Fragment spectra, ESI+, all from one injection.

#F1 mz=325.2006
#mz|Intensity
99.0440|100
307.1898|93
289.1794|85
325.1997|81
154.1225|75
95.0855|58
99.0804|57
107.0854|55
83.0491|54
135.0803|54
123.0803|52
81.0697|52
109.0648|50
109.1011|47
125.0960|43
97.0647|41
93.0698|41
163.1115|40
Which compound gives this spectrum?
Ion formula C18H29O5+; adduct and structure open. Estimated probability 1.00. tR 5.2 min.
Annotated peaks: m/z 81.0697 C6H9+; m/z 83.0491 C5H7O+; m/z 93.0698 C7H9+; m/z 95.0855 C7H11+; m/z 97.0647 C6H9O+; m/z 99.0440 C5H7O2+; m/z 99.0804 C6H11O+; m/z 107.0854 C8H11+; m/z 109.0648 C7H9O+; m/z 109.1011 C8H13+; m/z 123.0803 C8H11O+; m/z 125.0960 C8H13O+; m/z 135.0803 C9H11O+; m/z 163.1115 C11H15O+; m/z 289.1794 C18H25O3+; m/z 307.1898 C18H27O4+; m/z 325.1997 C18H29O5+ precursor

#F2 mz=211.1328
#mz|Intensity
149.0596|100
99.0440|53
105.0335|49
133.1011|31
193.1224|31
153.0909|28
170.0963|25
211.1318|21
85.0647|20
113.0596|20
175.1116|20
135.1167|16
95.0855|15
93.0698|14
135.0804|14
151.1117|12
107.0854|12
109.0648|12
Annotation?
Ion formula C12H19O3+; adduct and structure open. Estimated probability 1.00. tR 5.2 min.
Annotated peaks: m/z 85.0647 C5H9O+; m/z 93.0698 C7H9+; m/z 95.0855 C7H11+; m/z 99.0440 C5H7O2+; m/z 105.0335 C7H5O+; m/z 107.0854 C8H11+; m/z 109.0648 C7H9O+; m/z 113.0596 C6H9O2+; m/z 133.1011 C10H13+; m/z 135.0804 C9H11O+; m/z 135.1167 C10H15+; m/z 149.0596 C9H9O2+; m/z 151.1117 C10H15O+; m/z 153.0909 C9H13O2+; m/z 175.1116 C12H15O+; m/z 193.1224 C12H17O2+; m/z 211.1318 C12H19O3+ precursor

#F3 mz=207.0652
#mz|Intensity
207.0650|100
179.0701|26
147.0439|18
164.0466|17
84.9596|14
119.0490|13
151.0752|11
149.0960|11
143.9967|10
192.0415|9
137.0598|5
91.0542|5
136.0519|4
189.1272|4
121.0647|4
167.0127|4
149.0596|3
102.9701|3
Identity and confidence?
C11H11O4+; most likely C11H10O4 as [M+H]+. No structure assigned. Estimated probability 0.95. tR 5.2 min.
Annotated peaks: m/z 91.0542 C7H7+; m/z 119.0490 C8H7O+; m/z 121.0647 C8H9O+; m/z 136.0519 C8H8O2+•; m/z 137.0598 C8H9O2+; m/z 147.0439 C9H7O2+; m/z 149.0596 C9H9O2+; m/z 151.0752 C9H11O2+; m/z 164.0466 C9H8O3+•; m/z 179.0701 C10H11O3+; m/z 192.0415 C10H8O4+•; m/z 207.0650 C11H11O4+ precursor

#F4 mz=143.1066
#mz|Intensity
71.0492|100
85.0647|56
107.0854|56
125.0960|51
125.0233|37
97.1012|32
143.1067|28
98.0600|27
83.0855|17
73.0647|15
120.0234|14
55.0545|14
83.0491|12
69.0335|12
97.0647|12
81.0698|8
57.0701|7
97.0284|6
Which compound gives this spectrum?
Ion formula C8H15O2+; adduct and structure open. Estimated probability 1.00. tR 5.2 min.
Annotated peaks: m/z 55.0545 C4H7+; m/z 57.0701 C4H9+; m/z 69.0335 C4H5O+; m/z 71.0492 C4H7O+; m/z 73.0647 C4H9O+; m/z 81.0698 C6H9+; m/z 83.0491 C5H7O+; m/z 83.0855 C6H11+; m/z 85.0647 C5H9O+; m/z 97.0647 C6H9O+; m/z 97.1012 C7H13+; m/z 107.0854 C8H11+; m/z 125.0960 C8H13O+; m/z 143.1067 C8H15O2+ precursor

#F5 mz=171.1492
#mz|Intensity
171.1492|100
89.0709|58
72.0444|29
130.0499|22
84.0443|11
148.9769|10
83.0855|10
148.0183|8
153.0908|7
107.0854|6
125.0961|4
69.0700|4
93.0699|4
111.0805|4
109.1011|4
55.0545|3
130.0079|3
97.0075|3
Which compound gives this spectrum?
C9H19N2O+; most likely C9H18N2O as [M+H]+. No structure assigned. Estimated probability 0.90. tR 5.3 min.
Annotated peaks: m/z 55.0545 C4H7+; m/z 69.0700 C5H9+; m/z 72.0444 C3H6NO+; m/z 83.0855 C6H11+; m/z 84.0443 C4H6NO+; m/z 89.0709 C3H9N2O+; m/z 93.0699 C7H9+; m/z 107.0854 C8H11+; m/z 109.1011 C8H13+; m/z 111.0805 C7H11O+; m/z 125.0961 C8H13O+; m/z 171.1492 C9H19N2O+ precursor
Structure candidates for C9H18N2O [M+H]+, most likely first: 3-Cyclohexyl-1,1-dimethylurea, CN(C)C(=O)NC1CCCCC1, p=14%; not listed, p=86%

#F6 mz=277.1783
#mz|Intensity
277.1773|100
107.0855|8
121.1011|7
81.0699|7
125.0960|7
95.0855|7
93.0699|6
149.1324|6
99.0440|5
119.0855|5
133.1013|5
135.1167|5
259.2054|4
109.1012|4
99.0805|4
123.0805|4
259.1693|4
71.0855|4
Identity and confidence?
No annotation. tR 5.3 min.

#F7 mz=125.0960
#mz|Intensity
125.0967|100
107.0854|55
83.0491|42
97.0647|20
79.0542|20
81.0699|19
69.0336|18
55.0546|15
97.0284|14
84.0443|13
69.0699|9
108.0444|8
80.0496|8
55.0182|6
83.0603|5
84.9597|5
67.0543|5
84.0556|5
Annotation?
Ion formula C8H13O+; adduct and structure open. Estimated probability 1.00. May be an in-source fragment of F4. tR 5.3 min.
Annotated peaks: m/z 55.0182 C3H3O+; m/z 55.0546 C4H7+; m/z 67.0543 C5H7+; m/z 69.0336 C4H5O+; m/z 69.0699 C5H9+; m/z 79.0542 C6H7+; m/z 81.0699 C6H9+; m/z 83.0491 C5H7O+; m/z 97.0647 C6H9O+; m/z 107.0854 C8H11+; m/z 125.0967 C8H13O+ precursor

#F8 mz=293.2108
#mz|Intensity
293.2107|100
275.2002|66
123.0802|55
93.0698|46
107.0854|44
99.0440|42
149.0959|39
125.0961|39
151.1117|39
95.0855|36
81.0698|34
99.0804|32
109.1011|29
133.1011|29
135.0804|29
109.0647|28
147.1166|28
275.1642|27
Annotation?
Ion formula C18H29O3+; adduct and structure open. Class: Fatty Acyls. Estimated probability 1.00. tR 5.3 min.
Annotated peaks: m/z 81.0698 C6H9+; m/z 93.0698 C7H9+; m/z 95.0855 C7H11+; m/z 99.0440 C5H7O2+; m/z 99.0804 C6H11O+; m/z 107.0854 C8H11+; m/z 109.0647 C7H9O+; m/z 109.1011 C8H13+; m/z 123.0802 C8H11O+; m/z 125.0961 C8H13O+; m/z 133.1011 C10H13+; m/z 135.0804 C9H11O+; m/z 147.1166 C11H15+; m/z 149.0959 C10H13O+; m/z 151.1117 C10H15O+; m/z 275.2002 C18H27O2+; m/z 293.2107 C18H29O3+ precursor

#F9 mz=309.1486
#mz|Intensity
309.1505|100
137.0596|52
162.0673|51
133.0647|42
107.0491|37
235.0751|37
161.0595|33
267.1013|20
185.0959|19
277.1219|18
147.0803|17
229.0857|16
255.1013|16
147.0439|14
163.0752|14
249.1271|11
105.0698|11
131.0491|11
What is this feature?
Unassigned. tR 5.3 min.

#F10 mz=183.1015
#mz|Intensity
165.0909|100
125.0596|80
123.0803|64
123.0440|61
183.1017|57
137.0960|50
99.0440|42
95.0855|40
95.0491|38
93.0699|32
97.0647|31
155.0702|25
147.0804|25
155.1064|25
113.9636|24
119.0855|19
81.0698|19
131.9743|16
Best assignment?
Ion formula C10H15O3+; adduct and structure open. Estimated probability 1.00. tR 5.3 min.
Annotated peaks: m/z 81.0698 C6H9+; m/z 93.0699 C7H9+; m/z 95.0491 C6H7O+; m/z 95.0855 C7H11+; m/z 97.0647 C6H9O+; m/z 99.0440 C5H7O2+; m/z 119.0855 C9H11+; m/z 123.0440 C7H7O2+; m/z 123.0803 C8H11O+; m/z 125.0596 C7H9O2+; m/z 137.0960 C9H13O+; m/z 147.0804 C10H11O+; m/z 155.0702 C8H11O3+; m/z 155.1064 C9H15O2+; m/z 165.0909 C10H13O2+; m/z 183.1017 C10H15O3+ precursor

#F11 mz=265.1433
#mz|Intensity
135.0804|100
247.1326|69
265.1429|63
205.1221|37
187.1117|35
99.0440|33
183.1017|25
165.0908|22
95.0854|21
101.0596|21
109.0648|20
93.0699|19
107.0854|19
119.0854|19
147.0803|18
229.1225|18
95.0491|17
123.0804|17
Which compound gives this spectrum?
Ion formula C15H21O4+; adduct and structure open. Estimated probability 1.00. tR 5.3 min.
Annotated peaks: m/z 93.0699 C7H9+; m/z 95.0491 C6H7O+; m/z 95.0854 C7H11+; m/z 99.0440 C5H7O2+; m/z 101.0596 C5H9O2+; m/z 107.0854 C8H11+; m/z 109.0648 C7H9O+; m/z 119.0854 C9H11+; m/z 123.0804 C8H11O+; m/z 135.0804 C9H11O+; m/z 147.0803 C10H11O+; m/z 165.0908 C10H13O2+; m/z 183.1017 C10H15O3+; m/z 187.1117 C13H15O+; m/z 205.1221 C13H17O2+; m/z 229.1225 C15H17O2+; m/z 247.1326 C15H19O3+; m/z 265.1429 C15H21O4+ precursor

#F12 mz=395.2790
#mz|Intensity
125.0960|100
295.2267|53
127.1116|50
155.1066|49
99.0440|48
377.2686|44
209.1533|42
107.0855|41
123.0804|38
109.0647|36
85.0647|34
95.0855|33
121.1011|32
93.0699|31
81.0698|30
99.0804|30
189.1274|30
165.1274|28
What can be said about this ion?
Ion formula C23H39O5+; adduct and structure open. Estimated probability 0.98. tR 5.3 min.
Annotated peaks: m/z 81.0698 C6H9+; m/z 85.0647 C5H9O+; m/z 93.0699 C7H9+; m/z 95.0855 C7H11+; m/z 99.0440 C5H7O2+; m/z 99.0804 C6H11O+; m/z 107.0855 C8H11+; m/z 109.0647 C7H9O+; m/z 121.1011 C9H13+; m/z 123.0804 C8H11O+; m/z 125.0960 C8H13O+; m/z 127.1116 C8H15O+; m/z 155.1066 C9H15O2+; m/z 165.1274 C11H17O+; m/z 189.1274 C13H17O+; m/z 209.1533 C13H21O2+; m/z 295.2267 C18H31O3+; m/z 377.2686 C23H37O4+

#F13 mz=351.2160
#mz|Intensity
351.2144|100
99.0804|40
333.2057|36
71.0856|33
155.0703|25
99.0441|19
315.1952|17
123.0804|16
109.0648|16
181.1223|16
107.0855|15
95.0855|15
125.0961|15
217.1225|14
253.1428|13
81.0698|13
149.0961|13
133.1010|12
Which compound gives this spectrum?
Tentative composition C20H31O5+. Estimated probability 0.79. tR 5.3 min.
Annotated peaks: m/z 71.0856 C5H11+; m/z 81.0698 C6H9+; m/z 95.0855 C7H11+; m/z 99.0441 C5H7O2+; m/z 99.0804 C6H11O+; m/z 107.0855 C8H11+; m/z 109.0648 C7H9O+; m/z 123.0804 C8H11O+; m/z 125.0961 C8H13O+; m/z 133.1010 C10H13+; m/z 149.0961 C10H13O+; m/z 155.0703 C8H11O3+; m/z 181.1223 C11H17O2+; m/z 217.1225 C14H17O2+; m/z 253.1428 C14H21O4+; m/z 315.1952 C20H27O3+; m/z 333.2057 C20H29O4+; m/z 351.2144 C20H31O5+ precursor

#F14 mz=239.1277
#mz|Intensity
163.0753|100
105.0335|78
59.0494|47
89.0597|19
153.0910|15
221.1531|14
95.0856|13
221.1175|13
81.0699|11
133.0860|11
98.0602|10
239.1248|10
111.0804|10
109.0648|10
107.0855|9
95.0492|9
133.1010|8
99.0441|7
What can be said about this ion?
C13H19O4+; most likely C13H18O4 as [M+H]+. No structure assigned. Class: Benzene and substituted derivatives. Estimated probability 0.97. tR 5.3 min.
Annotated peaks: m/z 59.0494 C3H7O+; m/z 81.0699 C6H9+; m/z 89.0597 C4H9O2+; m/z 95.0492 C6H7O+; m/z 95.0856 C7H11+; m/z 99.0441 C5H7O2+; m/z 105.0335 C7H5O+; m/z 107.0855 C8H11+; m/z 109.0648 C7H9O+; m/z 111.0804 C7H11O+; m/z 133.0860 C6H13O3+; m/z 133.1010 C10H13+; m/z 153.0910 C9H13O2+; m/z 163.0753 C10H11O2+; m/z 221.1175 C13H17O3+; m/z 239.1248 C13H19O4+ precursor
Structure candidates for C13H18O4 [M+H]+, most likely first: 1-(2-hydroxypropoxy)propan-2-yl benzoate, CC(O)COCC(C)OC(=O)c1ccccc1, p=10%; not listed, p=90%

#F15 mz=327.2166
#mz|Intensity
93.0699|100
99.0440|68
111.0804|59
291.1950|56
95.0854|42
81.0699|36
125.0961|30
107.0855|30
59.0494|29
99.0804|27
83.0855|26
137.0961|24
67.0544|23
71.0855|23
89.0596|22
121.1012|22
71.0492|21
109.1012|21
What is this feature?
C18H31O5+; most likely C18H30O5 as [M+H]+. No structure assigned. Estimated probability 0.80. tR 5.4 min.
Annotated peaks: m/z 59.0494 C3H7O+; m/z 67.0544 C5H7+; m/z 71.0492 C4H7O+; m/z 71.0855 C5H11+; m/z 81.0699 C6H9+; m/z 83.0855 C6H11+; m/z 93.0699 C7H9+; m/z 95.0854 C7H11+; m/z 99.0440 C5H7O2+; m/z 99.0804 C6H11O+; m/z 107.0855 C8H11+; m/z 109.1012 C8H13+; m/z 111.0804 C7H11O+; m/z 121.1012 C9H13+; m/z 125.0961 C8H13O+; m/z 137.0961 C9H13O+; m/z 291.1950 C18H27O3+

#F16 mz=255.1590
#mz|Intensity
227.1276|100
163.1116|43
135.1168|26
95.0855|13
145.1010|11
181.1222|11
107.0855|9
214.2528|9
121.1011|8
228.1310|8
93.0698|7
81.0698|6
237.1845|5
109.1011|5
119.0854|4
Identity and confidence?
Ion formula C14H23O4+; adduct and structure open. Estimated probability 1.00. tR 5.5 min.
Annotated peaks: m/z 81.0698 C6H9+; m/z 93.0698 C7H9+; m/z 95.0855 C7H11+; m/z 107.0855 C8H11+; m/z 109.1011 C8H13+; m/z 119.0854 C9H11+; m/z 121.1011 C9H13+; m/z 135.1168 C10H15+; m/z 145.1010 C11H13+; m/z 163.1116 C11H15O+; m/z 181.1222 C11H17O2+; m/z 227.1276 C12H19O4+

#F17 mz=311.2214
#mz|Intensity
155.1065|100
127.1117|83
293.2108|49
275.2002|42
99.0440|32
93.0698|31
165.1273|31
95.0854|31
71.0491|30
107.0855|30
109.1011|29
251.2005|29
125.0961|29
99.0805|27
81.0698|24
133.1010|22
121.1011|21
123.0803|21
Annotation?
Ion formula C18H31O4+; adduct and structure open. Estimated probability 1.00. tR 5.5 min.
Annotated peaks: m/z 71.0491 C4H7O+; m/z 81.0698 C6H9+; m/z 93.0698 C7H9+; m/z 95.0854 C7H11+; m/z 99.0440 C5H7O2+; m/z 99.0805 C6H11O+; m/z 107.0855 C8H11+; m/z 109.1011 C8H13+; m/z 121.1011 C9H13+; m/z 123.0803 C8H11O+; m/z 125.0961 C8H13O+; m/z 127.1117 C8H15O+; m/z 133.1010 C10H13+; m/z 155.1065 C9H15O2+; m/z 165.1273 C11H17O+; m/z 251.2005 C16H27O2+; m/z 275.2002 C18H27O2+; m/z 293.2108 C18H29O3+

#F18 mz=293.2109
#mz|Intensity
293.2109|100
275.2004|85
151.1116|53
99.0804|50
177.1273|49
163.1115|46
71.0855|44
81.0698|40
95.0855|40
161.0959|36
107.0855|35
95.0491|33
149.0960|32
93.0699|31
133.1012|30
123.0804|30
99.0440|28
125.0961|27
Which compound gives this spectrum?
Ion formula C18H29O3+; adduct and structure open. Estimated probability 1.00. tR 5.5 min.
Annotated peaks: m/z 71.0855 C5H11+; m/z 81.0698 C6H9+; m/z 93.0699 C7H9+; m/z 95.0491 C6H7O+; m/z 95.0855 C7H11+; m/z 99.0440 C5H7O2+; m/z 99.0804 C6H11O+; m/z 107.0855 C8H11+; m/z 123.0804 C8H11O+; m/z 125.0961 C8H13O+; m/z 133.1012 C10H13+; m/z 149.0960 C10H13O+; m/z 151.1116 C10H15O+; m/z 161.0959 C11H13O+; m/z 163.1115 C11H15O+; m/z 177.1273 C12H17O+; m/z 275.2004 C18H27O2+; m/z 293.2109 C18H29O3+ precursor

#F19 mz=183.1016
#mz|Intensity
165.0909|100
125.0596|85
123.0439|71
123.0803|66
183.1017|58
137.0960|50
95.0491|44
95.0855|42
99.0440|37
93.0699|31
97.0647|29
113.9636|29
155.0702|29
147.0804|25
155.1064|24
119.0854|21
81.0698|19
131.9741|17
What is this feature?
Ion formula C10H15O3+; adduct and structure open. Estimated probability 1.00. tR 5.5 min.
Annotated peaks: m/z 81.0698 C6H9+; m/z 93.0699 C7H9+; m/z 95.0491 C6H7O+; m/z 95.0855 C7H11+; m/z 97.0647 C6H9O+; m/z 99.0440 C5H7O2+; m/z 119.0854 C9H11+; m/z 123.0439 C7H7O2+; m/z 123.0803 C8H11O+; m/z 125.0596 C7H9O2+; m/z 137.0960 C9H13O+; m/z 147.0804 C10H11O+; m/z 155.0702 C8H11O3+; m/z 155.1064 C9H15O2+; m/z 165.0909 C10H13O2+; m/z 183.1017 C10H15O3+ precursor

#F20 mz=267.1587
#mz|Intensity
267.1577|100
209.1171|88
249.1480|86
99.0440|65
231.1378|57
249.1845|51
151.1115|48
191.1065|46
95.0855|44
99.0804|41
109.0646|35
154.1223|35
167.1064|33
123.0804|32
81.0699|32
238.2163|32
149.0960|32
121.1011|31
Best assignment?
Ion formula C15H23O4+; adduct and structure open. Estimated probability 1.00. tR 5.5 min.
Annotated peaks: m/z 81.0699 C6H9+; m/z 95.0855 C7H11+; m/z 99.0440 C5H7O2+; m/z 99.0804 C6H11O+; m/z 109.0646 C7H9O+; m/z 121.1011 C9H13+; m/z 123.0804 C8H11O+; m/z 149.0960 C10H13O+; m/z 151.1115 C10H15O+; m/z 167.1064 C10H15O2+; m/z 191.1065 C12H15O2+; m/z 209.1171 C12H17O3+; m/z 231.1378 C15H19O2+; m/z 249.1480 C15H21O3+; m/z 267.1577 C15H23O4+ precursor
Structure candidates, most likely first: CC1=COC2OC3(C)CCC4C(C)CCC1C24OO3 as [M+H]+, p=6%; Dihydroartemisinin, CC1CCC2C(C)C(O)OC3OC4(C)CCC1C32OO4 as [M+H-H2O]+, p=5%; not listed, p=89%

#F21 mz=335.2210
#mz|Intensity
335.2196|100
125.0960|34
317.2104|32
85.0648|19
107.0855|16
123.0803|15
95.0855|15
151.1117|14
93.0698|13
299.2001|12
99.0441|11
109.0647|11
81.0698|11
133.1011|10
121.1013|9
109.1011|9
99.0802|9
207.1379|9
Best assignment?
Ion formula C20H31O4+; adduct and structure open. Estimated probability 1.00. tR 5.5 min.
Annotated peaks: m/z 81.0698 C6H9+; m/z 85.0648 C5H9O+; m/z 93.0698 C7H9+; m/z 95.0855 C7H11+; m/z 99.0441 C5H7O2+; m/z 99.0802 C6H11O+; m/z 107.0855 C8H11+; m/z 109.0647 C7H9O+; m/z 109.1011 C8H13+; m/z 121.1013 C9H13+; m/z 123.0803 C8H11O+; m/z 125.0960 C8H13O+; m/z 133.1011 C10H13+; m/z 151.1117 C10H15O+; m/z 207.1379 C13H19O2+; m/z 299.2001 C20H27O2+; m/z 317.2104 C20H29O3+; m/z 335.2196 C20H31O4+ precursor

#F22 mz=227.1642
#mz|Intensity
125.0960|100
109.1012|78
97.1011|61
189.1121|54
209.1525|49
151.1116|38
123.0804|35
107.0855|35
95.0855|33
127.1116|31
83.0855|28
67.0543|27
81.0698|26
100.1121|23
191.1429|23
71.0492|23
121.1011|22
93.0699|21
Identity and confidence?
Ion formula C13H23O3+; adduct and structure open. May be an in-source fragment. Estimated probability 1.00. tR 5.6 min.
Annotated peaks: m/z 67.0543 C5H7+; m/z 71.0492 C4H7O+; m/z 81.0698 C6H9+; m/z 83.0855 C6H11+; m/z 93.0699 C7H9+; m/z 95.0855 C7H11+; m/z 97.1011 C7H13+; m/z 107.0855 C8H11+; m/z 109.1012 C8H13+; m/z 121.1011 C9H13+; m/z 123.0804 C8H11O+; m/z 125.0960 C8H13O+; m/z 127.1116 C8H15O+; m/z 151.1116 C10H15O+; m/z 191.1429 C13H19O+; m/z 209.1525 C13H21O2+

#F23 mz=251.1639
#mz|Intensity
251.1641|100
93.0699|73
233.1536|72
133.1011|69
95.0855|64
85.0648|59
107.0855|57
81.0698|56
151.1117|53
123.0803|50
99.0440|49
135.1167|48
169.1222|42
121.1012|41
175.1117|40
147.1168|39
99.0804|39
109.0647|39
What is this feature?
C15H23O3+; most likely C15H22O3 as [M+H]+. No structure assigned. Estimated probability 0.92. tR 5.6 min.
Annotated peaks: m/z 81.0698 C6H9+; m/z 85.0648 C5H9O+; m/z 93.0699 C7H9+; m/z 95.0855 C7H11+; m/z 99.0440 C5H7O2+; m/z 99.0804 C6H11O+; m/z 107.0855 C8H11+; m/z 109.0647 C7H9O+; m/z 121.1012 C9H13+; m/z 123.0803 C8H11O+; m/z 133.1011 C10H13+; m/z 135.1167 C10H15+; m/z 147.1168 C11H15+; m/z 151.1117 C10H15O+; m/z 169.1222 C10H17O2+; m/z 175.1117 C12H15O+; m/z 233.1536 C15H21O2+; m/z 251.1641 C15H23O3+ precursor

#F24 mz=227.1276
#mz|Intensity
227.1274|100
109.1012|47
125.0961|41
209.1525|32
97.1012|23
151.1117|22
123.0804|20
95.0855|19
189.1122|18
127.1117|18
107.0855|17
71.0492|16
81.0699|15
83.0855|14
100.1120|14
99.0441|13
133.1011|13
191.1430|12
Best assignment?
Ion formula C12H19O4+; adduct and structure open. Estimated probability 1.00. tR 5.6 min.
Annotated peaks: m/z 71.0492 C4H7O+; m/z 81.0699 C6H9+; m/z 83.0855 C6H11+; m/z 95.0855 C7H11+; m/z 97.1012 C7H13+; m/z 99.0441 C5H7O2+; m/z 107.0855 C8H11+; m/z 109.1012 C8H13+; m/z 123.0804 C8H11O+; m/z 125.0961 C8H13O+; m/z 127.1117 C8H15O+; m/z 133.1011 C10H13+; m/z 151.1117 C10H15O+; m/z 189.1122 C9H17O4+; m/z 227.1274 C12H19O4+ precursor

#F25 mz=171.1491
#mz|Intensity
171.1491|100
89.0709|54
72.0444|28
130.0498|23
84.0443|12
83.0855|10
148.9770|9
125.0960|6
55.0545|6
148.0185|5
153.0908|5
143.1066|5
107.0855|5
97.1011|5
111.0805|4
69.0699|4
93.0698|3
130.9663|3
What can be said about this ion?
C9H19N2O+; most likely C9H18N2O as [M+H]+. No structure assigned. Estimated probability 0.90. tR 5.6 min.
Annotated peaks: m/z 55.0545 C4H7+; m/z 69.0699 C5H9+; m/z 72.0444 C3H6NO+; m/z 83.0855 C6H11+; m/z 84.0443 C4H6NO+; m/z 89.0709 C3H9N2O+; m/z 93.0698 C7H9+; m/z 97.1011 C7H13+; m/z 107.0855 C8H11+; m/z 111.0805 C7H11O+; m/z 125.0960 C8H13O+; m/z 171.1491 C9H19N2O+ precursor
Structure candidates for C9H18N2O [M+H]+, most likely first: 3-Cyclohexyl-1,1-dimethylurea, CN(C)C(=O)NC1CCCCC1, p=14%; not listed, p=86%

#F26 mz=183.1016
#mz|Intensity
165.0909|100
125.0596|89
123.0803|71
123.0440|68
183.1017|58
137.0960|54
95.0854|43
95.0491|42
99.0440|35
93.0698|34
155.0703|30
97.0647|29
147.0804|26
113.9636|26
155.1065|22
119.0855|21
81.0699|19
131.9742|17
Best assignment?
Ion formula C10H15O3+; adduct and structure open. Estimated probability 1.00. tR 5.7 min.
Annotated peaks: m/z 81.0699 C6H9+; m/z 93.0698 C7H9+; m/z 95.0491 C6H7O+; m/z 95.0854 C7H11+; m/z 97.0647 C6H9O+; m/z 99.0440 C5H7O2+; m/z 119.0855 C9H11+; m/z 123.0440 C7H7O2+; m/z 123.0803 C8H11O+; m/z 125.0596 C7H9O2+; m/z 137.0960 C9H13O+; m/z 147.0804 C10H11O+; m/z 155.0703 C8H11O3+; m/z 155.1065 C9H15O2+; m/z 165.0909 C10H13O2+; m/z 183.1017 C10H15O3+ precursor

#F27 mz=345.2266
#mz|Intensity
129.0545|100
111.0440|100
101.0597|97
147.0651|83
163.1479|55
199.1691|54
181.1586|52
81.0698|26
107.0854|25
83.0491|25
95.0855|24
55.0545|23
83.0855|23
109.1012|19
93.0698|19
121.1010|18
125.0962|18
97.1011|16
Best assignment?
C18H33O6+; most likely C18H32O6 as [M+H]+. No structure assigned. Estimated probability 0.97. tR 5.7 min.
Annotated peaks: m/z 55.0545 C4H7+; m/z 81.0698 C6H9+; m/z 83.0491 C5H7O+; m/z 83.0855 C6H11+; m/z 93.0698 C7H9+; m/z 95.0855 C7H11+; m/z 97.1011 C7H13+; m/z 101.0597 C5H9O2+; m/z 107.0854 C8H11+; m/z 109.1012 C8H13+; m/z 111.0440 C6H7O2+; m/z 121.1010 C9H13+; m/z 125.0962 C8H13O+; m/z 129.0545 C6H9O3+; m/z 147.0651 C6H11O4+; m/z 163.1479 C12H19+; m/z 181.1586 C12H21O+; m/z 199.1691 C12H23O2+
Structure candidates for C18H32O6 [M+H]+, most likely first: O=C(O)CCCCCCCCCCCOC(=O)CCCCC(=O)O (in silico), p=12%; not listed, p=88%

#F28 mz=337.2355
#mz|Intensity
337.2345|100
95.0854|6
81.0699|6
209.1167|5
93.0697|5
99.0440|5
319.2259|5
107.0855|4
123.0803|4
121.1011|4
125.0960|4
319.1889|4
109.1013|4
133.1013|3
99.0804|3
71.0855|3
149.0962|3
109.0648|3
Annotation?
No confident match or formula. tR 5.8 min.

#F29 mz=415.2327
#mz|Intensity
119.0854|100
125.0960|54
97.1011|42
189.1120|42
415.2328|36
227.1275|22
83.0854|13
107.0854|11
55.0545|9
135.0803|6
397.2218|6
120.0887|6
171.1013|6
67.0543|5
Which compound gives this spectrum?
Ion formula C21H35O8+; adduct and structure open. Estimated probability 0.94. tR 5.8 min.
Annotated peaks: m/z 55.0545 C4H7+; m/z 67.0543 C5H7+; m/z 83.0854 C6H11+; m/z 97.1011 C7H13+; m/z 107.0854 C8H11+; m/z 119.0854 C9H11+; m/z 125.0960 C8H13O+; m/z 135.0803 C9H11O+; m/z 171.1013 C9H15O3+; m/z 189.1120 C9H17O4+; m/z 227.1275 C12H19O4+; m/z 397.2218 C21H33O7+; m/z 415.2328 C21H35O8+ precursor

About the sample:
Source given for the study: built environment
MS platform: Q Exactive
This injection: setting: research building; surface location: conference_room_table; material: wood surface swab; method: C18 positive ESI Q Exactive Plus; extract: 50% ethanol
Study: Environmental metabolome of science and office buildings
